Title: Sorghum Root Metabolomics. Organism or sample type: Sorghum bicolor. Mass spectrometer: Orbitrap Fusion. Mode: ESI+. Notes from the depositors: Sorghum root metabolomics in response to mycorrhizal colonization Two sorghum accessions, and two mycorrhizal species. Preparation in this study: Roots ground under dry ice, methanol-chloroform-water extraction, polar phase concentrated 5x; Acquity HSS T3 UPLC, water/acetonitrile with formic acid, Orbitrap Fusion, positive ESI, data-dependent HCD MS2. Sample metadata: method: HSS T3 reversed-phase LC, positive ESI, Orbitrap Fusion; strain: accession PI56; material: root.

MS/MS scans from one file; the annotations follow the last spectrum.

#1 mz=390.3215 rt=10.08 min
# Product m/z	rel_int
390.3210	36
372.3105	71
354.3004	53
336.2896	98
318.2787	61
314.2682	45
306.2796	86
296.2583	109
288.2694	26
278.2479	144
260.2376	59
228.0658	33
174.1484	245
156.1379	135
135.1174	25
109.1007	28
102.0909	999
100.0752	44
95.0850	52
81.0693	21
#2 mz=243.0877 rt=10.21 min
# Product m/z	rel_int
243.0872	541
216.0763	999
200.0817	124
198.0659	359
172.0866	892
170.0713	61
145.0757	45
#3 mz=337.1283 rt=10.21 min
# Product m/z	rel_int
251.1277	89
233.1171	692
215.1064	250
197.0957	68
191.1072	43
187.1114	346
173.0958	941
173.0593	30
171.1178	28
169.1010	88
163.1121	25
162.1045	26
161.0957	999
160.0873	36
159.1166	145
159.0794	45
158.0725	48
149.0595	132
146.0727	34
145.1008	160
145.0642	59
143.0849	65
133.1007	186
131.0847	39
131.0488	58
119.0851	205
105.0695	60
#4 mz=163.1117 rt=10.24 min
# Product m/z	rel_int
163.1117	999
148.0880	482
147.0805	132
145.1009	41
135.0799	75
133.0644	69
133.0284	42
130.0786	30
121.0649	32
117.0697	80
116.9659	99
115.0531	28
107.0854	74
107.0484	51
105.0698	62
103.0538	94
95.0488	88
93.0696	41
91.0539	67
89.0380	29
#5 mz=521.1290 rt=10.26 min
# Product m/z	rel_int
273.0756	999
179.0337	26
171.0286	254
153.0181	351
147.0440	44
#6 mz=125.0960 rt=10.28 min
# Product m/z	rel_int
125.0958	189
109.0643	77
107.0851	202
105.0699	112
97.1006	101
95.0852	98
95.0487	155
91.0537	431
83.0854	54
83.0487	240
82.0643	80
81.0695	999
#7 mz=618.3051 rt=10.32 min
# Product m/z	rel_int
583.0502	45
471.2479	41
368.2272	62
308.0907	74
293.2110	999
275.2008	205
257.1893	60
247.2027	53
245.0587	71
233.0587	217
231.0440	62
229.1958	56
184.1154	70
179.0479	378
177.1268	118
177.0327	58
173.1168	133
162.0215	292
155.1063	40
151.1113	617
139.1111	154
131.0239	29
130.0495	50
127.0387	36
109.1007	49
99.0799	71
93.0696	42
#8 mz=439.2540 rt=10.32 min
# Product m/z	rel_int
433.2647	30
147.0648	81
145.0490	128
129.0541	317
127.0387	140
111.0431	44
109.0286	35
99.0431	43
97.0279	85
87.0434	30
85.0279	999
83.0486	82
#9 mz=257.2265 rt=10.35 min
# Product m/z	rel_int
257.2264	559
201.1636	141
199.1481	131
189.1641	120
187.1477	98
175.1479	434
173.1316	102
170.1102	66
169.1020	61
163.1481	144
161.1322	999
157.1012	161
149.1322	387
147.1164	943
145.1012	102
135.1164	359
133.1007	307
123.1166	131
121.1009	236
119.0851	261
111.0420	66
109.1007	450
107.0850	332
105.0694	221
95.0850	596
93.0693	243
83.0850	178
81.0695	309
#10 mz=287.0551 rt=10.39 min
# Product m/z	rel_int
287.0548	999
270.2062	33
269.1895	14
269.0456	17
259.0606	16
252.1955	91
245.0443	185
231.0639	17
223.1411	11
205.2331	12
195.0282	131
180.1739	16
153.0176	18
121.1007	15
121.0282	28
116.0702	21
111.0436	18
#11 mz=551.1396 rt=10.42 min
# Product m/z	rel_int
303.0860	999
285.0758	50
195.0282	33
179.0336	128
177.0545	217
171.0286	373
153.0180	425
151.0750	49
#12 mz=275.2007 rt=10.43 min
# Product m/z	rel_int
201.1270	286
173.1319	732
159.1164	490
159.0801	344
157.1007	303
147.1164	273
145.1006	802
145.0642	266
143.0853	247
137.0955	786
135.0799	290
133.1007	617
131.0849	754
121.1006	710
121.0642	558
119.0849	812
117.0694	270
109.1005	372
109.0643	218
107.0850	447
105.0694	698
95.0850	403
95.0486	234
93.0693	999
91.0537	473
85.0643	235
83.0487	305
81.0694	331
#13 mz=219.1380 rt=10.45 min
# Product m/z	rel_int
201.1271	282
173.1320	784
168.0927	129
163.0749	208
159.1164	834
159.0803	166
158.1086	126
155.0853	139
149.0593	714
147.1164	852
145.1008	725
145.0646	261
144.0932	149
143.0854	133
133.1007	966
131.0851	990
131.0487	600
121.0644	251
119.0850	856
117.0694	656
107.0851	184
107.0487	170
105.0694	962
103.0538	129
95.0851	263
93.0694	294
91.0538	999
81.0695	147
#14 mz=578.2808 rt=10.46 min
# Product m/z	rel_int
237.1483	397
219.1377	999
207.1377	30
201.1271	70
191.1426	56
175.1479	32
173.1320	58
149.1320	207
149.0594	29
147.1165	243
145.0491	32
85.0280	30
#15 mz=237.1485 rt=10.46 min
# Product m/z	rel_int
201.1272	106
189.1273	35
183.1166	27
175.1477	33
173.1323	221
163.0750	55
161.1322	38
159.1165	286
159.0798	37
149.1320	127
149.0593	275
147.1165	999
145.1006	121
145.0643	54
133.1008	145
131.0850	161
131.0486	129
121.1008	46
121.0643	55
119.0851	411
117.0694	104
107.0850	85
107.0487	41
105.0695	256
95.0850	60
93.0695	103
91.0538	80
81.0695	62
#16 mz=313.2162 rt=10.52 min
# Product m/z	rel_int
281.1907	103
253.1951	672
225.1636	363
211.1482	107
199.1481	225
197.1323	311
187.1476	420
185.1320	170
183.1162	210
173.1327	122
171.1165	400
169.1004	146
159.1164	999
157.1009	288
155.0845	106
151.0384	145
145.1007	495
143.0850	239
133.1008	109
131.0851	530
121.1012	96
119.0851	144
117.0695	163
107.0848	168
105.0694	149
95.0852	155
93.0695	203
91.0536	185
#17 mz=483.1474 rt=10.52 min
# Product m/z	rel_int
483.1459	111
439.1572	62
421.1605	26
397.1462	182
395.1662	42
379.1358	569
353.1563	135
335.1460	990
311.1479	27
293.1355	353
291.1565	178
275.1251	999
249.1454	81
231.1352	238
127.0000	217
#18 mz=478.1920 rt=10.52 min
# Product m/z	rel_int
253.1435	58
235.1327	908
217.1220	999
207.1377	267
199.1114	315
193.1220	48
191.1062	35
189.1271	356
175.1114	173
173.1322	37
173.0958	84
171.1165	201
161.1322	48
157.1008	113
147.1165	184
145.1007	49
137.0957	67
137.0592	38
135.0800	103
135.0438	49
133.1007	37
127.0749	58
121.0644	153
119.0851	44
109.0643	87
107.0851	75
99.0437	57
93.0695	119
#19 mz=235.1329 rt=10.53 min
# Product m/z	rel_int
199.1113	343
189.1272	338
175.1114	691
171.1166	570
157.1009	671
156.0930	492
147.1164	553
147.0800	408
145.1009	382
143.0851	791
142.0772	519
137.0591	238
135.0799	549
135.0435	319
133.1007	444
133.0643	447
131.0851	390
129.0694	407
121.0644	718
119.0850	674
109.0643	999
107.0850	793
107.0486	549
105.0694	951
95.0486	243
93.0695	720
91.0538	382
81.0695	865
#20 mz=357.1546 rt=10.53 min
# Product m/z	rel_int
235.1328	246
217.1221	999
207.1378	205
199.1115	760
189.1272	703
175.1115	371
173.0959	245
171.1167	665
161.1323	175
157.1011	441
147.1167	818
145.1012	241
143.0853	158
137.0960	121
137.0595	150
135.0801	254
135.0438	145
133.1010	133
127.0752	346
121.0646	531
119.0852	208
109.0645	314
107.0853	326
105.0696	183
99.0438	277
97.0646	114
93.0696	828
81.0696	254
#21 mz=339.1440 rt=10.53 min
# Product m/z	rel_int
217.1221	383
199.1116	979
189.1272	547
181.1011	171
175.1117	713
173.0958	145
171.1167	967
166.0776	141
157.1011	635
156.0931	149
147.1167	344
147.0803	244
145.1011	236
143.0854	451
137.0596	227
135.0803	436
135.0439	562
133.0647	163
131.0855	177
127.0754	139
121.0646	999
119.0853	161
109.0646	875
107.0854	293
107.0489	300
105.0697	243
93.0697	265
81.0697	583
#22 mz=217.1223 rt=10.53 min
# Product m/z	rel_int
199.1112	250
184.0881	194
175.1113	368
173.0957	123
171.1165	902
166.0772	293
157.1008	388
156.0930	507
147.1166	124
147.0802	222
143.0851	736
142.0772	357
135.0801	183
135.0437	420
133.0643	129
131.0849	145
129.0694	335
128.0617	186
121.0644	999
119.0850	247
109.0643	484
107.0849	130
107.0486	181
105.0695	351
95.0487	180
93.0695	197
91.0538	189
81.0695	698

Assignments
1 (390.3215): C21H44NO5+; most likely C21H43NO5 as [M+H]+. No structure assigned. (p = 0.82).
Assigned peaks: 95.0850 C7H11+; 100.0752 C5H10NO+; 102.0909 C5H12NO+; 156.1379 C9H18NO+; 174.1484 C9H20NO2+; 296.2583 C18H34NO2+ (C3H10O3 lost); 314.2682 C18H36NO3+ (C3H8O2 lost); 318.2787 C21H36NO+ (H8O4 lost); 372.3105 C21H42NO4+ (H2O lost); 390.3210 C21H44NO5+ precursor
2 (243.0877): Putatively lumichrome (C12H10N4O2, [M+H]+): Cc1cc2nc3nc(O)nc(O)c3nc2cc1C. Compound class: Pteridines and derivatives.
Assigned peaks: 145.0757 C9H9N2+ (C3H2N2O2 lost); 170.0713 C10H8N3+ (C2H3NO2 lost); 172.0866 C10H10N3+ (C2HNO2 lost); 198.0659 C11H8N3O+ (CH3NO lost); 200.0817 C11H10N3O+ (HNCO lost); 216.0763 C11H10N3O2+ (HCN lost); 243.0872 C12H11N4O2+ precursor
3 (337.1283): C17H21O7+; most likely C17H20O7 as [M+H]+. No structure assigned.
Assigned peaks: 105.0695 C8H9+; 119.0851 C9H11+; 131.0488 C9H7O+; 133.1007 C10H13+; 143.0849 C11H11+; 145.0642 C10H9O+; 145.1008 C11H13+; 149.0595 C9H9O2+; 159.0794 C11H11O+; 159.1166 C12H15+; 161.0957 C11H13O+; 169.1010 C13H13+; 173.0958 C12H13O+; 187.1114 C13H15O+; 197.0957 C14H13O+; 215.1064 C14H15O2+; 233.1171 C14H17O3+; 251.1277 C14H19O4+ (C3H2O3 lost)
4 (163.1117): Composition C11H15O+; not identified further.
Assigned peaks: 89.0380 C7H5+ (C4H10O lost); 91.0539 C7H7+ (C4H8O lost); 93.0696 C7H9+ (C4H6O lost); 95.0488 C6H7O+ (C5H8 lost); 103.0538 C8H7+ (C3H8O lost); 105.0698 C8H9+ (C3H6O lost); 107.0484 C7H7O+ (C4H8 lost); 107.0854 C8H11+ (C3H4O lost); 115.0531 C9H7+ (C2H8O lost); 117.0697 C9H9+ (C2H6O lost); 121.0649 C8H9O+ (C3H6 lost); 133.0644 C9H9O+ (C2H6 lost); 135.0799 C9H11O+ (C2H4 lost); 145.1009 C11H13+ (H2O lost); 147.0805 C10H11O+ (CH4 lost); 148.0880 C10H12O+•; 163.1117 C11H15O+ precursor
5 (521.1290): Composition C24H25O13+; not identified further. Likely class: Flavonoids.
Assigned peaks: 147.0440 C9H7O2+; 153.0181 C7H5O4+; 171.0286 C7H7O5+; 273.0756 C15H13O5+
6 (125.0960): C8H13O+; most likely C8H12O as [M+H]+. No structure assigned.
Ranked candidates for C8H12O [M+H]+: 3,4-dimethyl-2-methylidenecyclopentan-1-one, C=C1C(=O)CC(C)C1C (0.06); 4,4-dimethyl-2-methylidenecyclopentan-1-one, C=C1CC(C)(C)CC1=O (0.04); other (0.90)
Assigned peaks: 81.0695 C6H9+ (C2H4O lost); 83.0487 C5H7O+ (C3H6 lost); 83.0854 C6H11+ (C2H2O lost); 91.0537 C7H7+ (CH6O lost); 95.0487 C6H7O+ (C2H6 lost); 95.0852 C7H11+ (CH2O lost); 97.1006 C7H13+ (CO lost); 107.0851 C8H11+ (H2O lost); 109.0643 C7H9O+ (CH4 lost); 125.0958 C8H13O+ precursor
7 (618.3051): C28H48N3O10S+; most likely C28H47N3O10S as [M+H]+. No structure assigned. Likely class: Carboxylic acids and derivatives.
Ranked candidates for C28H47N3O10S [M+H]+: CCCCCC(=O)C=CC(SCC(NC(=O)CCC(N)C(=O)O)C(=O)NCC(=O)O)C(O)CCCCCCCC(=O)O (in silico) (0.13); CCCCCC(=O)CC(SCC(NC(=O)CCC(N)C(=O)O)C(=O)NCC(=O)O)C1OC1CCCCCCCC(=O)O (in silico) (0.03); other (0.84)
Assigned peaks: 93.0696 C7H9+; 99.0799 C6H11O+; 109.1007 C8H13+; 130.0495 C5H8NO3+; 139.1111 C9H15O+; 151.1113 C10H15O+; 155.1063 C9H15O2+; 162.0215 C5H8NO3S+; 173.1168 C9H17O3+; 177.1268 C12H17O+; 184.1154 C10H18NS+; 257.1893 C18H25O+; 293.2110 C18H29O3+; 368.2272 C16H34NO8+; 471.2479 C26H35N2O6+
8 (439.2540): C20H39O10+; most likely C20H38O10 as [M+H]+. No structure assigned. Likely class: Fatty Acyls. (p = 0.97).
Ranked candidates for C20H38O10 [M+H]+: CCCCCCCCOC1OC(CO)C(O)C(O)C1OC1OC(C)C(O)C(O)C1O (0.11); CCCCCCCCOC1OC(CO)C(OC2OC(C)C(O)C(O)C2O)C(O)C1O (0.04); CCCCCCCCOC1OC(COC2OC(C)C(O)C(O)C2O)C(O)C(O)C1O (0.04); CCCCCCCCOC1OC(CO)C(O)C(OC2OC(C)C(O)C(O)C2O)C1O (0.03); other (0.78)
Assigned peaks: 83.0486 C5H7O+; 85.0279 C4H5O2+; 97.0279 C5H5O2+; 99.0431 C5H7O2+; 111.0431 C6H7O2+; 127.0387 C6H7O3+; 129.0541 C6H9O3+; 145.0490 C6H9O4+; 147.0648 C6H11O4+
9 (257.2265): Composition C19H29+; not identified further. Likely class: Steroids and steroid derivatives. (p = 1.00).
Ranked candidates: Androstane-3,17-diol, CC12CCC3C(CCC4CC(O)CCC43C)C1CCC2O as [M+H-2H2O]+ (0.17); CC12CCCC1C1CC=C3CC(O)CCC3(C)C1CC2 as [M+H-H2O]+ (0.09); CC12CCCC=C1CCC1C2CCC2(C)C(O)CCC12 as [M+H-H2O]+ (0.09); other (0.65)
Assigned peaks: 81.0695 C6H9+; 83.0850 C6H11+; 93.0693 C7H9+; 95.0850 C7H11+; 105.0694 C8H9+; 107.0850 C8H11+; 109.1007 C8H13+; 119.0851 C9H11+; 121.1009 C9H13+; 123.1166 C9H15+; 133.1007 C10H13+; 135.1164 C10H15+; 145.1012 C11H13+; 147.1164 C11H15+; 149.1322 C11H17+; 157.1012 C12H13+; 161.1322 C12H17+ (C7H12 lost); 163.1481 C12H19+ (C7H10 lost); 173.1316 C13H17+ (C6H12 lost); 175.1479 C13H19+ (C6H10 lost); 187.1477 C14H19+ (C5H10 lost); 189.1641 C14H21+ (C5H8 lost); 199.1481 C15H19+ (C4H10 lost); 201.1636 C15H21+ (C4H8 lost); 257.2264 C19H29+ precursor
10 (287.0551): Composition C15H11O6+; not identified further. (p = 0.96).
Assigned peaks: 121.0282 C7H5O2+; 153.0176 C7H5O4+; 195.0282 C9H7O5+ (C6H4O lost); 231.0639 C13H11O4+ (C2O2 lost); 245.0443 C13H9O5+ (C2H2O lost); 287.0548 C15H11O6+ precursor
11 (551.1396): C25H27O14+; most likely C25H26O14 as [M+H]+. No structure assigned. Likely class: Flavonoids. (p = 0.99).
Ranked candidates for C25H26O14 [M+H]+: COc1ccc(C2CC(=O)c3c(O)cc(OC4OC(COC(=O)CC(=O)O)C(O)C(O)C4O)cc3O2)cc1O (in silico) (0.19); other (0.81)
Assigned peaks: 151.0750 C9H11O2+; 153.0180 C7H5O4+; 171.0286 C7H7O5+; 177.0545 C10H9O3+; 179.0336 C9H7O4+; 303.0860 C16H15O6+
12 (275.2007): Composition C18H27O2+; not identified further. (p = 1.00).
Assigned peaks: 81.0694 C6H9+; 83.0487 C5H7O+; 85.0643 C5H9O+; 91.0537 C7H7+; 93.0693 C7H9+; 95.0486 C6H7O+; 95.0850 C7H11+; 105.0694 C8H9+; 107.0850 C8H11+; 109.0643 C7H9O+; 109.1005 C8H13+; 117.0694 C9H9+; 119.0849 C9H11+; 121.0642 C8H9O+; 121.1006 C9H13+; 131.0849 C10H11+; 133.1007 C10H13+; 135.0799 C9H11O+; 137.0955 C9H13O+; 143.0853 C11H11+; 145.0642 C10H9O+; 145.1006 C11H13+; 147.1164 C11H15+; 157.1007 C12H13+; 159.0801 C11H11O+; 159.1164 C12H15+; 173.1319 C13H17+; 201.1270 C14H17O+ (C4H10O lost)
13 (219.1380): Composition C14H19O2+; not identified further. (p = 1.00).
Assigned peaks: 81.0695 C6H9+; 91.0538 C7H7+; 93.0694 C7H9+; 95.0851 C7H11+; 103.0538 C8H7+; 105.0694 C8H9+; 107.0487 C7H7O+; 107.0851 C8H11+; 117.0694 C9H9+; 119.0850 C9H11+; 121.0644 C8H9O+ (C6H10O lost); 131.0487 C9H7O+ (C5H12O lost); 131.0851 C10H11+ (C4H8O2 lost); 133.1007 C10H13+ (C4H6O2 lost); 143.0854 C11H11+ (C3H8O2 lost); 144.0932 C11H12+•; 145.0646 C10H9O+ (C4H10O lost); 145.1008 C11H13+ (C3H6O2 lost); 147.1164 C11H15+ (C3H4O2 lost); 149.0593 C9H9O2+ (C5H10 lost); 155.0853 C12H11+ (C2H8O2 lost); 158.1086 C12H14+•; 159.0803 C11H11O+ (C3H8O lost); 159.1164 C12H15+ (C2H4O2 lost); 163.0749 C10H11O2+ (C4H8 lost); 168.0927 C13H12+•; 173.1320 C13H17+ (CH2O2 lost); 201.1271 C14H17O+ (H2O lost)
14 (578.2808): C26H44NO13+; most likely C26H40O13 as [M+NH4]+. No structure assigned.
Assigned peaks: 147.1165 C11H15+; 149.1320 C11H17+; 173.1320 C13H17+; 191.1426 C13H19O+; 201.1271 C14H17O+; 219.1377 C14H19O2+; 237.1483 C14H21O3+
15 (237.1485): Composition C14H21O3+; not identified further. (p = 1.00).
Assigned peaks: 81.0695 C6H9+; 91.0538 C7H7+; 93.0695 C7H9+; 95.0850 C7H11+; 105.0695 C8H9+; 107.0487 C7H7O+; 107.0850 C8H11+; 117.0694 C9H9+; 119.0851 C9H11+; 121.0643 C8H9O+; 121.1008 C9H13+; 131.0850 C10H11+; 133.1008 C10H13+; 145.1006 C11H13+ (C3H8O3 lost); 147.1165 C11H15+ (C3H6O3 lost); 149.0593 C9H9O2+ (C5H12O lost); 149.1320 C11H17+ (C3H4O3 lost); 159.1165 C12H15+ (C2H6O3 lost); 163.0750 C10H11O2+ (C4H10O lost); 173.1323 C13H17+ (CH2O2 + H2O lost); 201.1272 C14H17O+ (2 H2O lost)
16 (313.2162): Composition C21H29O2+; not identified further.
Assigned peaks: 91.0536 C7H7+; 93.0695 C7H9+; 95.0852 C7H11+; 105.0694 C8H9+; 107.0848 C8H11+; 117.0695 C9H9+; 119.0851 C9H11+; 121.1012 C9H13+; 131.0851 C10H11+; 133.1008 C10H13+; 143.0850 C11H11+; 145.1007 C11H13+; 155.0845 C12H11+; 157.1009 C12H13+; 159.1164 C12H15+; 169.1004 C13H13+; 171.1165 C13H15+; 173.1327 C13H17+; 183.1162 C14H15+; 185.1320 C14H17+; 187.1476 C14H19+; 197.1323 C15H17+; 199.1481 C15H19+; 211.1482 C16H19+; 225.1636 C17H21+ (C4H8O2 lost); 253.1951 C19H25+ (C2H4O2 lost)
17 (483.1474): C20H28NaO12+; most likely C20H28O12 as [M+Na]+. No structure assigned.
Assigned peaks: 127.0000 C3H4NaO4+; 231.1352 C13H20NaO2+; 249.1454 C13H22NaO3+; 275.1251 C14H20NaO4+; 291.1565 C15H24NaO4+; 293.1355 C14H22NaO5+; 335.1460 C16H24NaO6+; 353.1563 C16H26NaO7+; 379.1358 C17H24NaO8+; 395.1662 C18H28NaO8+ (C2O4 lost); 397.1462 C17H26NaO9+ (C3H2O3 lost); 439.1572 C19H28NaO10+ (CO2 lost); 483.1459 C20H28NaO12+ precursor
18 (478.1920): Best ion formula, uncertain: C20H32NO12+. (p = 0.73).
Assigned peaks: 93.0695 C7H9+; 99.0437 C5H7O2+; 107.0851 C8H11+; 109.0643 C7H9O+; 119.0851 C9H11+; 121.0644 C8H9O+; 127.0749 C7H11O2+; 135.0438 C8H7O2+; 135.0800 C9H11O+; 137.0957 C9H13O+; 145.1007 C11H13+; 147.1165 C11H15+; 157.1008 C12H13+; 161.1322 C12H17+; 171.1165 C13H15+; 173.0958 C12H13O+; 175.1114 C12H15O+; 189.1271 C13H17O+; 193.1220 C12H17O2+; 199.1114 C14H15O+; 207.1377 C13H19O2+; 217.1220 C14H17O2+; 235.1327 C14H19O3+; 253.1435 C14H21O4+
19 (235.1329): Composition C14H19O3+; not identified further. May be an in-source fragment of 18.
Assigned peaks: 81.0695 C6H9+; 91.0538 C7H7+; 93.0695 C7H9+; 95.0486 C6H7O+; 105.0694 C8H9+; 107.0486 C7H7O+; 107.0850 C8H11+; 109.0643 C7H9O+; 119.0850 C9H11+; 121.0644 C8H9O+; 129.0694 C10H9+; 131.0851 C10H11+; 133.0643 C9H9O+; 133.1007 C10H13+; 135.0435 C8H7O2+; 135.0799 C9H11O+; 137.0591 C8H9O2+ (C6H10O lost); 142.0772 C11H10+•; 143.0851 C11H11+ (C3H8O3 lost); 145.1009 C11H13+ (C3H6O3 lost); 147.0800 C10H11O+ (C4H8O2 lost); 147.1164 C11H15+ (C3H4O3 lost); 156.0930 C12H12+•; 157.1009 C12H13+ (C2H6O3 lost); 171.1166 C13H15+ (CH2O2 + H2O lost); 175.1114 C12H15O+ (C2H4O2 lost); 189.1272 C13H17O+ (CH2O2 lost); 199.1113 C14H15O+ (2 H2O lost)
20 (357.1546): C17H25O8+; most likely C17H24O8 as [M+H]+. No structure assigned. (p = 0.81).
Assigned peaks: 81.0696 C6H9+; 93.0696 C7H9+; 97.0646 C6H9O+; 99.0438 C5H7O2+; 105.0696 C8H9+; 107.0853 C8H11+; 109.0645 C7H9O+; 119.0852 C9H11+; 121.0646 C8H9O+; 127.0752 C7H11O2+; 133.1010 C10H13+; 135.0438 C8H7O2+; 135.0801 C9H11O+; 137.0595 C8H9O2+; 137.0960 C9H13O+; 143.0853 C11H11+; 145.1012 C11H13+; 147.1167 C11H15+; 157.1011 C12H13+; 161.1323 C12H17+; 171.1167 C13H15+; 173.0959 C12H13O+; 175.1115 C12H15O+; 189.1272 C13H17O+; 199.1115 C14H15O+; 207.1378 C13H19O2+; 217.1221 C14H17O2+; 235.1328 C14H19O3+
21 (339.1440): C17H23O7+; most likely C17H22O7 as [M+H]+. No structure assigned. (p = 0.85).
Assigned peaks: 81.0697 C6H9+; 93.0697 C7H9+; 105.0697 C8H9+; 107.0489 C7H7O+; 107.0854 C8H11+; 109.0646 C7H9O+; 119.0853 C9H11+; 121.0646 C8H9O+; 127.0754 C7H11O2+; 131.0855 C10H11+; 133.0647 C9H9O+; 135.0439 C8H7O2+; 135.0803 C9H11O+; 137.0596 C8H9O2+; 143.0854 C11H11+; 145.1011 C11H13+; 147.0803 C10H11O+; 147.1167 C11H15+; 156.0931 C12H12+•; 157.1011 C12H13+; 166.0776 C13H10+•; 171.1167 C13H15+; 173.0958 C12H13O+; 175.1117 C12H15O+; 181.1011 C14H13+; 189.1272 C13H17O+; 199.1116 C14H15O+; 217.1221 C14H17O2+
22 (217.1223): Composition C14H17O2+; not identified further. Co-elutes with 18, which gives this ion as a fragment: possibly formed in the source.
Assigned peaks: 81.0695 C6H9+; 91.0538 C7H7+; 93.0695 C7H9+; 95.0487 C6H7O+; 105.0695 C8H9+; 107.0486 C7H7O+; 107.0849 C8H11+; 109.0643 C7H9O+; 119.0850 C9H11+ (C5H6O2 lost); 121.0644 C8H9O+ (C6H8O lost); 128.0617 C10H8+•; 129.0694 C10H9+ (C4H8O2 lost); 131.0849 C10H11+ (C4H6O2 lost); 133.0643 C9H9O+ (C5H8O lost); 135.0437 C8H7O2+ (C6H10 lost); 135.0801 C9H11O+ (C5H6O lost); 142.0772 C11H10+•; 143.0851 C11H11+ (C3H6O2 lost); 147.0802 C10H11O+ (C4H6O lost); 147.1166 C11H15+ (C3H2O2 lost); 156.0930 C12H12+•; 157.1008 C12H13+ (C2H4O2 lost); 166.0772 C13H10+•; 171.1165 C13H15+ (CH2O2 lost); 173.0957 C12H13O+ (C2H4O lost); 175.1113 C12H15O+ (C2H2O lost); 184.0881 C13H12O+•; 199.1112 C14H15O+ (H2O lost)
